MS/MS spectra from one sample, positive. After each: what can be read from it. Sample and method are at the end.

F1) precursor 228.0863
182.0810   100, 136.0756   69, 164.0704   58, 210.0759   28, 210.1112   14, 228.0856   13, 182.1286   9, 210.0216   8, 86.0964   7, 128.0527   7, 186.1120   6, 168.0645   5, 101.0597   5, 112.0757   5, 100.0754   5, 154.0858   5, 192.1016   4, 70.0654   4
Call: Ion C10H14NO5+, likely [M+H]+ of C10H13NO5; structure open. (p = 0.82). RT = 502 s.
Peaks:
- 228.0856: precursor
- 210.0759: C10H12NO4+ loss of H2O
- 182.0810: C9H12NO3+ loss of CH2O2
- 168.0645: C8H10NO3+ loss of C2H4O2
- 164.0704: C9H10NO2+ loss of CH2O2 + H2O
- 154.0858: C8H12NO2+ loss of C2H2O3
- 136.0756: C8H10NO+ loss of C2H4O4
- 112.0757: C6H10NO+ loss of C4H4O4
- 101.0597: C5H9O2+ loss of C5H5NO3
- 100.0754: C5H10NO+ loss of C5H4O4

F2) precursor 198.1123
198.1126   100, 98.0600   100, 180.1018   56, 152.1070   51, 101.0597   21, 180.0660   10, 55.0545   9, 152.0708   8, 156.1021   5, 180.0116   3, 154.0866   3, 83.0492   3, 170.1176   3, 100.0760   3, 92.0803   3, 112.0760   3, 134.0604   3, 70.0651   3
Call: Composition C10H16NO3+; not identified further. (p = 1.00). RT = 510 s.
Possible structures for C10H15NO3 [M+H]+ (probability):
- 24% 5-(pent-4-ynoylamino)pentanoic acid, C#CCCC(=O)NCCCCC(=O)O
- 76% other
Peaks:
- 198.1126: precursor
- 180.1018: C10H14NO2+ loss of H2O
- 156.1021: C8H14NO2+ loss of C2H2O
- 152.1070: C9H14NO+ loss of CH2O2
- 152.0708: C8H10NO2+ loss of C2H6O
- 101.0597: C5H9O2+ loss of C5H7NO
- 98.0600: C5H8NO+ loss of C5H8O2
- 55.0545: C4H7+ loss of C6H9NO3

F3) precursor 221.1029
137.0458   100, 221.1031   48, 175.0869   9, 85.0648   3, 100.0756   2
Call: Tentative composition C10H13N4O2+. (p = 0.83). RT = 499 s.
Peaks:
- 221.1031: precursor
- 137.0458: C5H5N4O+ loss of C5H8O

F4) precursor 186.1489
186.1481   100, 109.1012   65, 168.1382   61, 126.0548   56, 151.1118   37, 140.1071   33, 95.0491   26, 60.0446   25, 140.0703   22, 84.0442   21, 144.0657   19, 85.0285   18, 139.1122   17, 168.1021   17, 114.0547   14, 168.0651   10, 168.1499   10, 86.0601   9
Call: Composition C10H20NO2+; not identified further. (p = 1.00). RT = 508 s.
Possible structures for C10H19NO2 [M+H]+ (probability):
- 26% Atagabalin, CC1CC(CN)(CC(=O)O)CC1C
- 74% other
Peaks:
- 186.1481: precursor
- 168.1382: C10H18NO+ loss of H2O
- 151.1118: C10H15O+ loss of H2O + NH3
- 140.1071: C8H14NO+ loss of C2H6O
- 139.1122: C9H15O+ loss of CH5NO
- 114.0547: C5H8NO2+ loss of C5H12
- 109.1012: C8H13+ loss of C2H7NO2
- 95.0491: C6H7O+ loss of C4H13NO
- 86.0601: C4H8NO+ loss of C6H12O
- 85.0285: C4H5O2+ loss of C6H15N
- 84.0442: C4H6NO+ loss of C6H14O
- 60.0446: C2H6NO+ loss of C8H14O

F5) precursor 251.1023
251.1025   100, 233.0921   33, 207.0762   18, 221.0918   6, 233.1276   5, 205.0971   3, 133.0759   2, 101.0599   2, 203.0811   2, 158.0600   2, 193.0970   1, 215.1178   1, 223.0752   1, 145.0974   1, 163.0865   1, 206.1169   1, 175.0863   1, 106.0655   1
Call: Composition C12H15N2O4+; not identified further. (p = 0.99). RT = 504 s.
Peaks:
- 251.1025: precursor
- 233.0921: C12H13N2O3+ loss of H2O
- 221.0918: C11H13N2O3+ loss of CH2O
- 207.0762: C10H11N2O3+ loss of C2H4O
- 205.0971: C11H13N2O2+ loss of CH2O2
- 203.0811: C11H11N2O2+ loss of CH4O2
- 193.0970: C10H13N2O2+ loss of C2H2O2
- 158.0600: C10H8NO+ loss of C2H7NO3
- 133.0759: C8H9N2+ loss of C4H6O4
- 101.0599: C5H9O2+ loss of C7H6N2O2

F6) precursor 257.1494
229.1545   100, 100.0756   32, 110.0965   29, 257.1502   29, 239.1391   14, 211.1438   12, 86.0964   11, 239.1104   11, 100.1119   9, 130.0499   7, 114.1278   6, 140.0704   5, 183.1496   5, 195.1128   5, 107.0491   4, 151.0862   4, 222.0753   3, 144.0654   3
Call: Ion C12H21N2O4+, likely [M+H]+ of C12H20N2O4; structure open. Class: Carboxylic acids and derivatives. (p = 0.73). RT = 508 s.
Peaks:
- 257.1502: precursor
- 239.1391: C12H19N2O3+ loss of H2O
- 229.1545: C11H21N2O3+ loss of CO
- 211.1438: C11H19N2O2+ loss of CH2O2
- 195.1128: C10H15N2O2+ loss of C2H6O2
- 183.1496: C10H19N2O+ loss of C2H2O3
- 140.0704: C7H10NO2+ loss of C5H11NO2
- 130.0499: C5H8NO3+ loss of C7H13NO
- 114.1278: C7H16N+ loss of C5H5NO4
- 110.0965: C7H12N+ loss of C5H9NO4
- 100.1119: C6H14N+ loss of C6H7NO4
- 100.0756: C5H10NO+ loss of C7H11NO3
- 86.0964: C5H12N+ loss of C7H9NO4

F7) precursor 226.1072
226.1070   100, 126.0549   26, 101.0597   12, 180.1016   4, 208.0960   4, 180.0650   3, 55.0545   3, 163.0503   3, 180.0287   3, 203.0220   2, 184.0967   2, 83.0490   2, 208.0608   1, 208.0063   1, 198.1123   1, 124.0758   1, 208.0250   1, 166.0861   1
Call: Ion C11H16NO4+, likely [M+H]+ of C11H15NO4; structure open. (p = 0.89). RT = 505 s.
Possible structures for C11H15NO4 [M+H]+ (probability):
- 17% 5-(3-hydroxy-2-methyl-4-oxo-1-pyridinyl)pentanoic acid, Cc1c(O)c(=O)ccn1CCCCC(=O)O
- 6% Cc1cc(O)cc(=O)n1CCCCC(=O)O (in silico)
- 77% other
Peaks:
- 226.1070: precursor
- 208.0960: C11H14NO3+ loss of H2O
- 198.1123: C10H16NO3+ loss of CO
- 184.0967: C9H14NO3+ loss of C2H2O
- 180.1016: C10H14NO2+ loss of CH2O2
- 180.0650: C9H10NO3+ loss of C2H6O
- 166.0861: C9H12NO2+ loss of C2H4O2
- 126.0549: C6H8NO2+ loss of C5H8O2
- 124.0758: C7H10NO+ loss of C4H6O3
- 101.0597: C5H9O2+ loss of C6H7NO2
- 83.0490: C5H7O+ loss of C6H9NO3
- 55.0545: C4H7+ loss of C7H9NO4

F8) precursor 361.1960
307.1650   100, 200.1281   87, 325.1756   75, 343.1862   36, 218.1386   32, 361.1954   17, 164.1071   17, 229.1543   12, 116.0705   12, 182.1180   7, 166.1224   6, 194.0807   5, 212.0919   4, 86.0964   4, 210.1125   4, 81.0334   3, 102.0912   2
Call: Ion C16H29N2O7+, likely [M+H]+ of C16H28N2O7; structure open. (p = 0.79). RT = 494 s.
Peaks:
- 361.1954: precursor
- 343.1862: C16H27N2O6+ loss of H2O
- 325.1756: C16H25N2O5+ loss of 2 H2O
- 307.1650: C16H23N2O4+ loss of 3 H2O
- 229.1543: C11H21N2O3+ loss of C5H8O4
- 218.1386: C10H20NO4+ loss of C6H9NO3
- 212.0919: C10H14NO4+ loss of C6H15NO3
- 200.1281: C10H18NO3+ loss of C6H11NO4
- 194.0807: C10H12NO3+ loss of C6H17NO4
- 182.1180: C10H16NO2+ loss of C6H13NO5
- 166.1224: C10H16NO+ loss of C6H13NO6
- 164.1071: C10H14NO+ loss of C6H15NO6
- 116.0705: C5H10NO2+

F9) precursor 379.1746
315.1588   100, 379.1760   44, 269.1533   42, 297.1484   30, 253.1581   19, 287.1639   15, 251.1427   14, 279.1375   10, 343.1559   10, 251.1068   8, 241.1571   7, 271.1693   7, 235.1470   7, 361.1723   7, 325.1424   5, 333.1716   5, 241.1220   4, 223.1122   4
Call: Ion C20H27O7+, likely [M+H]+ of C20H26O7; structure open. (p = 0.92). RT = 506 s.
Possible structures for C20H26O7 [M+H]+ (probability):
- 6% C=C1CC23CC1(O)CCC2C1(C=O)CCC(O)C(C)(C(=O)O)C1C3C(=O)O
- 4% Gibberellin A99, C=C1CC23CC1(O)CCC2C1(C=O)CC(O)CC(C)(C(=O)O)C1C3C(=O)O
- 90% other
Peaks:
- 379.1760: precursor
- 325.1424: C20H21O4+ loss of 3 H2O
- 315.1588: C19H23O4+ loss of CH2O2 + H2O
- 297.1484: C19H21O3+ loss of CH6O4
- 287.1639: C18H23O3+ loss of C2H4O4
- 279.1375: C19H19O2+ loss of CH8O5
- 271.1693: C18H23O2+ loss of C2H4O5
- 269.1533: C18H21O2+ loss of C2H6O5
- 253.1581: C18H21O+ loss of C2H6O6
- 251.1427: C18H19O+ loss of C2H8O6
- 251.1068: C17H15O2+ loss of C3H12O5

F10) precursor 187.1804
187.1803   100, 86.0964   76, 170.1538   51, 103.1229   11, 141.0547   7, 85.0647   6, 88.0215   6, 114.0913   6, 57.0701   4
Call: Ion C10H23N2O+, likely [M+H]+ of C10H22N2O; structure open. (p = 0.98). RT = 504 s.
Possible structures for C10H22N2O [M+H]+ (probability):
- 6% C5:0 Cadaverine, CCCCC(=O)NCCCCCN (in silico)
- 5% N-(5-aminopentyl)-3-methylbutanamide, CC(C)CC(=O)NCCCCCN (in silico)
- 89% other
Peaks:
- 187.1803: precursor
- 170.1538: C10H20NO+ loss of NH3
- 114.0913: C6H12NO+ loss of C4H11N
- 103.1229: C5H15N2+ loss of C5H8O
- 86.0964: C5H12N+ loss of C5H11NO
- 85.0647: C5H9O+ loss of C5H14N2
- 57.0701: C4H9+ loss of C6H14N2O

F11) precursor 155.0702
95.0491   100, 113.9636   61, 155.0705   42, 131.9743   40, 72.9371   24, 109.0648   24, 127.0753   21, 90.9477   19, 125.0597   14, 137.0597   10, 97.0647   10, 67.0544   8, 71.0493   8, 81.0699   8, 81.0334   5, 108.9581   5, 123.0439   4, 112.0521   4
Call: Composition C8H11O3+; not identified further. (p = 1.00). RT = 509 s.
Peaks:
- 155.0705: precursor
- 137.0597: C8H9O2+ loss of H2O
- 127.0753: C7H11O2+ loss of CO
- 125.0597: C7H9O2+ loss of CH2O
- 123.0439: C7H7O2+ loss of CH4O
- 109.0648: C7H9O+ loss of CH2O2
- 97.0647: C6H9O+ loss of C2H2O2
- 95.0491: C6H7O+ loss of C2H4O2
- 81.0699: C6H9+ loss of C2H2O3
- 81.0334: C5H5O+ loss of C3H6O2
- 71.0493: C4H7O+ loss of C4H4O2
- 67.0544: C5H7+ loss of C3H4O3

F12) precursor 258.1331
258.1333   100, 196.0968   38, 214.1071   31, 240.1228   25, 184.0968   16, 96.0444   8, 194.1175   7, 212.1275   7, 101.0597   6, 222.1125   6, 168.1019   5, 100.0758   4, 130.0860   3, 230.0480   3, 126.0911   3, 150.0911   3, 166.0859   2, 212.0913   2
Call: Ion C12H20NO5+, likely [M+H]+ of C12H19NO5; structure open. (p = 0.81). RT = 494 s.
Peaks:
- 258.1333: precursor
- 240.1228: C12H18NO4+ loss of H2O
- 222.1125: C12H16NO3+ loss of 2 H2O
- 214.1071: C10H16NO4+ loss of C2H4O
- 212.1275: C11H18NO3+ loss of CH2O2
- 212.0913: C10H14NO4+ loss of C2H6O
- 196.0968: C10H14NO3+ loss of C2H6O2
- 194.1175: C11H16NO2+ loss of CH2O2 + H2O
- 184.0968: C9H14NO3+ loss of C3H6O2
- 168.1019: C9H14NO2+ loss of C3H6O3
- 166.0859: C9H12NO2+ loss of C3H8O3
- 150.0911: C9H12NO+ loss of C3H8O4
- 130.0860: C6H12NO2+ loss of C6H8O3
- 126.0911: C7H12NO+ loss of C5H8O4
- 101.0597: C5H9O2+ loss of C7H11NO3
- 100.0758: C5H10NO+ loss of C7H10O4
- 96.0444: C5H6NO+ loss of C7H14O4

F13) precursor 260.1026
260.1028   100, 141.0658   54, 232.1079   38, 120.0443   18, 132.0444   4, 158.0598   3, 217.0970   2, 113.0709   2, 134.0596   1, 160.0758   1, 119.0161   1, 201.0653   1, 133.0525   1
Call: Tentative composition C13H14N3O3+. (p = 0.60). RT = 509 s.
Peaks:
- 260.1028: precursor
- 232.1079: C12H14N3O2+ loss of CO
- 217.0970: C12H13N2O2+ loss of HNCO
- 158.0598: C10H8NO+ loss of C3H6N2O2
- 141.0658: C6H9N2O2+ loss of C7H5NO
- 132.0444: C8H6NO+ loss of C5H8N2O2
- 120.0443: C7H6NO+ loss of C6H8N2O2

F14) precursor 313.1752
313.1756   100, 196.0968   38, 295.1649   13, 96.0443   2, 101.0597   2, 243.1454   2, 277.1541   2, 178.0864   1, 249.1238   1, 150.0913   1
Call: Tentative composition C15H25N2O5+. This ion alone may not settle the call. (p = 0.81). RT = 498 s.
Peaks:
- 313.1756: precursor
- 295.1649: C15H23N2O4+ loss of H2O
- 277.1541: C15H21N2O3+ loss of 2 H2O
- 196.0968: C10H14NO3+ loss of C5H11NO2
- 101.0597: C5H9O2+
- 96.0443: C5H6NO+

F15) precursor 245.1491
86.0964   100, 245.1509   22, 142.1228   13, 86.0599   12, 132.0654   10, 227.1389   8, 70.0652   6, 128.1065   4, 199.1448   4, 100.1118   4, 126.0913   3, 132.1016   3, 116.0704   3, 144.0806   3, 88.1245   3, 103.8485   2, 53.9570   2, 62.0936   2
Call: Ion C11H21N2O4+, likely [M+H]+ of C11H20N2O4; structure open. (p = 0.99). RT = 497 s.
Possible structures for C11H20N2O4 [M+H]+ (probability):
- 19% CC(C)CC(N)C(=O)N1CC(O)CC1C(=O)O
- 8% isoleucyl-hydroxyproline, CCC(C)C(N)C(=O)N1CC(O)CC1C(=O)O
- 73% other
Peaks:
- 245.1509: precursor
- 227.1389: C11H19N2O3+ loss of H2O
- 199.1448: C10H19N2O2+ loss of CH2O2
- 142.1228: C8H16NO+ loss of C3H5NO3
- 132.0654: C5H10NO3+ loss of C6H11NO
- 128.1065: C7H14NO+ loss of C4H7NO3
- 86.0964: C5H12N+ loss of C6H9NO4
- 86.0599: C4H8NO+ loss of C7H13NO3
- 70.0652: C4H8N+ loss of C7H13NO4

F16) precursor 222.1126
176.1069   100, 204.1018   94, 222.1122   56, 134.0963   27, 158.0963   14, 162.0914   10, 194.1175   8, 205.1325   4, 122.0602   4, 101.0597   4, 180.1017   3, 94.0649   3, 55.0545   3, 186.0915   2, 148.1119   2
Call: Composition C12H16NO3+; not identified further. (p = 1.00). RT = 497 s.
Peaks:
- 222.1122: precursor
- 204.1018: C12H14NO2+ loss of H2O
- 194.1175: C11H16NO2+ loss of CO
- 176.1069: C11H14NO+ loss of CH2O2
- 162.0914: C10H12NO+ loss of C2H4O2
- 158.0963: C11H12N+ loss of CH2O2 + H2O
- 134.0963: C9H12N+ loss of C3H4O3
- 122.0602: C7H8NO+ loss of C5H8O2

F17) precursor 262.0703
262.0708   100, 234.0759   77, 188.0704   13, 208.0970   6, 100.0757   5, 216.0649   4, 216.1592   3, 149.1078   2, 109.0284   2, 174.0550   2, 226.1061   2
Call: Best formula C13H11NO5 as [M+H]+; not identified further. RT = 497 s.
Peaks:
- 262.0708: precursor
- 234.0759: C12H12NO4+ loss of CO
- 216.0649: C12H10NO3+ loss of CH2O2
- 188.0704: C11H10NO2+ loss of C2H2O3

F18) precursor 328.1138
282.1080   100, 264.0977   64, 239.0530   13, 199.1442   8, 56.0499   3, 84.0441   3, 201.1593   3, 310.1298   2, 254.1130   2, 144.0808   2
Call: Formula C13H17N3O7 ([M+H]+), rings plus double bonds: 7. No structure assigned. RT = 502 s.
Peaks:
- 282.1080: C12H16N3O5+ loss of CH2O2
- 264.0977: C12H14N3O4+ loss of CH2O2 + H2O
- 239.0530: C9H9N3O5+•

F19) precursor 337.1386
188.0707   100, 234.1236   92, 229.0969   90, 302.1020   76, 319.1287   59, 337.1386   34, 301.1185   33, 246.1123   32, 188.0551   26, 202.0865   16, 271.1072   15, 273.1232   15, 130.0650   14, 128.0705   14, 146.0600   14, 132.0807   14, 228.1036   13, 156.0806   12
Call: Ion C16H21N2O6+, likely [M+H]+ of C16H20N2O6; structure open. (p = 0.95). RT = 498 s.
Possible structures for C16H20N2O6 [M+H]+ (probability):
- 8% NC(Cc1cn(C2OCC(O)C(O)C2O)c2ccccc12)C(=O)O
- 8% NC(Cc1c(C2OCC(O)C(O)C2O)[nH]c2ccccc12)C(=O)O
- 5% NC(Cc1cn(C2OC(CO)C(O)C2O)c2ccccc12)C(=O)O (in silico)
- 5% O=C(O)C1Cc2c([nH]c3ccccc23)C(C(O)C(O)C(O)CO)N1
- 74% other
Peaks:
- 337.1386: precursor
- 319.1287: C16H19N2O5+ loss of H2O
- 302.1020: C16H16NO5+ loss of H2O + NH3
- 301.1185: C16H17N2O4+ loss of 2 H2O
- 273.1232: C15H17N2O3+ loss of CH2O2 + H2O
- 271.1072: C15H15N2O3+ loss of CH6O3
- 246.1123: C14H16NO3+ loss of C2H5NO3
- 229.0969: C13H13N2O2+ loss of C3H8O4
- 202.0865: C12H12NO2+ loss of C4H9NO4
- 188.0707: C11H10NO2+ loss of C5H11NO4
- 188.0551: C7H10NO5+ loss of C9H11NO
- 156.0806: C11H10N+ loss of C5H11NO6
- 146.0600: C9H8NO+ loss of C7H13NO5
- 132.0807: C9H10N+
- 130.0650: C9H8N+
- 128.0705: C6H10NO2+

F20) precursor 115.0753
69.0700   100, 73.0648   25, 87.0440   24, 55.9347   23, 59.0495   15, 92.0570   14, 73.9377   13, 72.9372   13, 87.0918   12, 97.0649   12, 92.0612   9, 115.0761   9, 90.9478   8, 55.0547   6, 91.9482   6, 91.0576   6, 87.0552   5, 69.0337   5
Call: Ion C6H11O2+, likely [M+H]+ of C6H10O2; structure open. (p = 0.91). RT = 499 s.
Possible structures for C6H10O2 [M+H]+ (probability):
- 18% Caprolactone, O=C1CCCCCO1
- 8% 5-Hexanolide, CC1CCCC(=O)O1
- 5% Gamma-Caprolactone, CCC1CCC(=O)O1
- 69% other
Peaks:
- 115.0761: precursor
- 97.0649: C6H9O+ loss of H2O
- 87.0440: C4H7O2+ loss of C2H4
- 73.0648: C4H9O+ loss of C2H2O
- 69.0700: C5H9+ loss of CH2O2
- 69.0337: C4H5O+ loss of C2H6O
- 59.0495: C3H7O+ loss of C3H4O
- 55.0547: C4H7+ loss of C2H4O2

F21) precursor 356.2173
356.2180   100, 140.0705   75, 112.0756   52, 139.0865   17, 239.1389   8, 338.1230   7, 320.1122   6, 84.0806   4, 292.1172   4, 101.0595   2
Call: Ion C17H30N3O5+, likely [M+H]+ of C17H29N3O5; structure open. (p = 0.95). RT = 499 s.
Peaks:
- 356.2180: precursor
- 239.1389: C12H19N2O3+ loss of C5H11NO2
- 140.0705: C7H10NO2+
- 139.0865: C7H11N2O+
- 112.0756: C6H10NO+
- 84.0806: C5H10N+

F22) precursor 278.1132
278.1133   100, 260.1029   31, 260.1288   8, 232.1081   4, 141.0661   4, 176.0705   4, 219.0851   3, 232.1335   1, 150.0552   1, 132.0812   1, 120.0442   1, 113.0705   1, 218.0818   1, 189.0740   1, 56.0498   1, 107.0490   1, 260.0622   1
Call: Ion C13H16N3O4+, likely [M+H]+ of C13H15N3O4; structure open. (p = 0.82). RT = 511 s.
Peaks:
- 278.1133: precursor
- 260.1029: C13H14N3O3+ loss of H2O
- 232.1081: C12H14N3O2+ loss of CH2O2
- 176.0705: C10H10NO2+ loss of C3H6N2O2
- 150.0552: C8H8NO2+ loss of C5H8N2O2
- 141.0661: C6H9N2O2+ loss of C7H7NO2

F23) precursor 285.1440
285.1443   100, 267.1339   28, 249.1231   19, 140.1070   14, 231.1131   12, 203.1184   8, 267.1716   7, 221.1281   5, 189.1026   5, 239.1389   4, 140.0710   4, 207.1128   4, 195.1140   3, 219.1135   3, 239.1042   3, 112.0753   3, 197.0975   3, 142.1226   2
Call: Ion C13H21N2O5+, likely [M+H]+ of C13H20N2O5; structure open. (p = 0.74). RT = 500 s.
Peaks:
- 285.1443: precursor
- 267.1339: C13H19N2O4+ loss of H2O
- 249.1231: C13H17N2O3+ loss of 2 H2O
- 239.1389: C12H19N2O3+ loss of CH2O2
- 231.1131: C13H15N2O2+ loss of 3 H2O
- 221.1281: C12H17N2O2+ loss of CH2O2 + H2O
- 219.1135: C12H15N2O2+ loss of CH6O3
- 207.1128: C11H15N2O2+ loss of C2H6O3
- 203.1184: C12H15N2O+ loss of CH6O4
- 189.1026: C11H13N2O+ loss of C2H8O4
- 142.1226: C8H16NO+ loss of C5H5NO4
- 140.1070: C8H14NO+ loss of C5H7NO4
- 140.0710: C7H10NO2+ loss of C6H11NO3
- 112.0753: C6H10NO+ loss of C7H11NO4

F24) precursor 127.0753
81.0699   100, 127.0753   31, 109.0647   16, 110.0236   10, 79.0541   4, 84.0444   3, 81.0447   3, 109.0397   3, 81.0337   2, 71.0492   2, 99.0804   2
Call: Composition C7H11O2+; not identified further. (p = 1.00). RT = 501 s.
Peaks:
- 127.0753: precursor
- 109.0647: C7H9O+ loss of H2O
- 81.0699: C6H9+ loss of CH2O2

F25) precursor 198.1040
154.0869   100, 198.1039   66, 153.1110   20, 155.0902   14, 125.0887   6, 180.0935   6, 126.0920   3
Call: Not annotated. RT = 498 s

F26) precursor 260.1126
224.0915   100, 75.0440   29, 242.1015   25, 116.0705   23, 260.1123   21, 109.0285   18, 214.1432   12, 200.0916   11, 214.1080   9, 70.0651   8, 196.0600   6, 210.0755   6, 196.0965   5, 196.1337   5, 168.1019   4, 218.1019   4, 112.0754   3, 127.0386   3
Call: Ion C11H18NO6+, likely [M+H]+ of C11H17NO6; structure open. Class: Carboxylic acids and derivatives. (p = 0.86). RT = 501 s.
Possible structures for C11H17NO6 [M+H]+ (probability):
- 19% CC(O)(CC(=O)O)CC(=O)N1CCCC1C(=O)O (in silico)
- 81% other
Peaks:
- 260.1123: precursor
- 242.1015: C11H16NO5+ loss of H2O
- 224.0915: C11H14NO4+ loss of 2 H2O
- 218.1019: C9H16NO5+ loss of C2H2O
- 214.1080: C10H16NO4+ loss of CH2O2
- 210.0755: C10H12NO4+ loss of CH6O2
- 200.0916: C9H14NO4+ loss of C2H4O2
- 196.0965: C10H14NO3+ loss of CH2O2 + H2O
- 196.0600: C9H10NO4+ loss of C2H8O2
- 168.1019: C9H14NO2+ loss of C2H4O4
- 116.0705: C5H10NO2+ loss of C6H8O4
- 109.0285: C6H5O2+ loss of C5H13NO4
- 75.0440: C3H7O2+ loss of C8H11NO4
- 70.0651: C4H8N+ loss of C7H10O6

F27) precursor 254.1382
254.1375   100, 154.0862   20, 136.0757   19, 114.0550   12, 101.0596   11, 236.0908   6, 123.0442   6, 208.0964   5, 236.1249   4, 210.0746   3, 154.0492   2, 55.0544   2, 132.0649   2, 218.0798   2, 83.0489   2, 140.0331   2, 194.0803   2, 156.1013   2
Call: Tentative composition C13H20NO4+. (p = 0.65). RT = 501 s.
Peaks:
- 254.1375: precursor
- 208.0964: C11H14NO3+ loss of C2H6O
- 194.0803: C10H12NO3+ loss of C3H8O
- 156.1013: C8H14NO2+ loss of C5H6O2
- 154.0862: C8H12NO2+ loss of C5H8O2
- 154.0492: C7H8NO3+ loss of C6H12O
- 136.0757: C8H10NO+ loss of C5H10O3
- 132.0649: C5H10NO3+ loss of C8H10O
- 123.0442: C7H7O2+ loss of C6H13NO2
- 114.0550: C5H8NO2+ loss of C8H12O2
- 101.0596: C5H9O2+ loss of C8H11NO2
- 83.0489: C5H7O+ loss of C8H13NO3
- 55.0544: C4H7+ loss of C9H13NO4

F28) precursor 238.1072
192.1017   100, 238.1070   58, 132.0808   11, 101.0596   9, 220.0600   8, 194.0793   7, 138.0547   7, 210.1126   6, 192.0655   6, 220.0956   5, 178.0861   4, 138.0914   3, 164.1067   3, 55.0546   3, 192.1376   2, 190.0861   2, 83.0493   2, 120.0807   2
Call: Ion C12H16NO4+, likely [M+H]+ of C12H15NO4; structure open. (p = 0.93). RT = 505 s.
Peaks:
- 238.1070: precursor
- 210.1126: C11H16NO3+ loss of CO
- 192.1017: C11H14NO2+ loss of CH2O2
- 192.0655: C10H10NO3+ loss of C2H6O
- 138.0547: C7H8NO2+ loss of C5H8O2
- 132.0808: C9H10N+ loss of C3H6O4
- 101.0596: C5H9O2+ loss of C7H7NO2

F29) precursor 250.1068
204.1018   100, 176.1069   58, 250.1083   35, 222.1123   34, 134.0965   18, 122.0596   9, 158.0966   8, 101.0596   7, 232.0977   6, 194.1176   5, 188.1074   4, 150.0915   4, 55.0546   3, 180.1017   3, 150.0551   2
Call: Composition C13H16NO4+; not identified further. (p = 1.00). RT = 496 s.
Peaks:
- 250.1083: precursor
- 232.0977: C13H14NO3+ loss of H2O
- 222.1123: C12H16NO3+ loss of CO
- 204.1018: C12H14NO2+ loss of CH2O2
- 194.1176: C11H16NO2+ loss of C2O2
- 176.1069: C11H14NO+ loss of C2H2O3
- 158.0966: C11H12N+ loss of C2H4O4
- 134.0965: C9H12N+ loss of C4H4O4
- 122.0596: C7H8NO+ loss of C6H8O3
- 101.0596: C5H9O2+ loss of C8H7NO2

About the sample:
Sample origin: Homo sapiens
Preparation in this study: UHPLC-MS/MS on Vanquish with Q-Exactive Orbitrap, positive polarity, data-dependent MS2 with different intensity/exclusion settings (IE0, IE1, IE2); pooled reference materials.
Material: stool
Extract: lyophilized
Treatment: vegan diet
Method: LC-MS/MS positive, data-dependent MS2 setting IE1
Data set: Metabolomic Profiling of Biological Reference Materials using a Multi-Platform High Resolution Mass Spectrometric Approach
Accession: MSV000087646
